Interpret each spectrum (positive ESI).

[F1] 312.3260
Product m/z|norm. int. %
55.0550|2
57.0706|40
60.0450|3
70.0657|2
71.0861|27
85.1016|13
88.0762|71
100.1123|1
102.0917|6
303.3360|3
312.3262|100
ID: Ion C20H42NO+, likely [M+H]+ of C20H41NO; structure open. Estimated probability 0.95. Eluted at 6.0 min.
Possible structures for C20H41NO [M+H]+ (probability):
N-hexadecylbutanamide, CCCCCCCCCCCCCCCCNC(=O)CCC (35%)
N-hexadecyl-2-methylpropanamide, CCCCCCCCCCCCCCCCNC(=O)C(C)C (4%)
not listed (61%)
Peak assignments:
57.0706 C4H9+
60.0450 C2H6NO+
71.0861 C5H11+
85.1016 C6H13+
88.0762 C4H10NO+
102.0917 C5H12NO+
312.3262 C20H42NO+ (precursor)

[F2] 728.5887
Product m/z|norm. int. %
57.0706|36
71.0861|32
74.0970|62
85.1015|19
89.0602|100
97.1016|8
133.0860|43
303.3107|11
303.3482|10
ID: The ion is C38H82NO11+. Likely class: Organooxygen compounds. Estimated probability 0.94. Eluted at 6.0 min.
Peak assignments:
57.0706 C4H9+
71.0861 C5H11+
85.1015 C6H13+
97.1016 C7H13+

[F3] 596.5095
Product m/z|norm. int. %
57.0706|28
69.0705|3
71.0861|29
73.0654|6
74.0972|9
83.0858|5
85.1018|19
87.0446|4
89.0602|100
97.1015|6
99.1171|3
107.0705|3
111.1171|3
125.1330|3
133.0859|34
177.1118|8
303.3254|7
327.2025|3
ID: Ion C32H70NO8+, likely [M+NH4]+ of C32H66O8; structure open. Likely class: Organooxygen compounds. Estimated probability 0.97. Eluted at 6.1 min.
Possible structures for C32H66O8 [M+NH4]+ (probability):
CCCCCCCCCCCCCCCCCCOCCOCCOCCOCCOCCOCCOCCO (51%)
not listed (49%)
Peak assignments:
57.0706 C4H9+
71.0861 C5H11+
73.0654 C4H9O+
83.0858 C6H11+
85.1018 C6H13+
97.1015 C7H13+

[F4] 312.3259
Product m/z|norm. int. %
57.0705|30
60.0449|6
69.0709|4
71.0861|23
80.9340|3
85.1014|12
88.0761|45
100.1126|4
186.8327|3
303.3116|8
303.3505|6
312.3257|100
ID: Ion C20H42NO+, likely [M+H]+ of C20H41NO; structure open. Estimated probability 0.84. Eluted at 6.2 min.
Possible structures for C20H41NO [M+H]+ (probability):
4-hexadecylmorpholine, CCCCCCCCCCCCCCCCN1CCOCC1 (13%)
not listed (87%)
Peak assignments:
57.0705 C4H9+
60.0449 C2H6NO+
69.0709 C5H9+
71.0861 C5H11+
85.1014 C6H13+
88.0761 C4H10NO+
100.1126 C6H14N+
312.3257 C20H42NO+ (precursor)

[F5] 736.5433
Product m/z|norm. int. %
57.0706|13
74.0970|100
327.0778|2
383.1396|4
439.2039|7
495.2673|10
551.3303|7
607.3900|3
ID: No confident match or formula. Eluted at 6.5 min.

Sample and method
Organism: Staphylococcus
MS platform: Q Exactive HF
Preparation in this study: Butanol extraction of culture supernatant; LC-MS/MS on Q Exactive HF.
Medium: TSB
Data set: Staphylococcus epidermidis antimicrobial peptides and heterologous BGC knockout
Keywords: Antimicrobial Peptides, Non-targeted Metabolomics
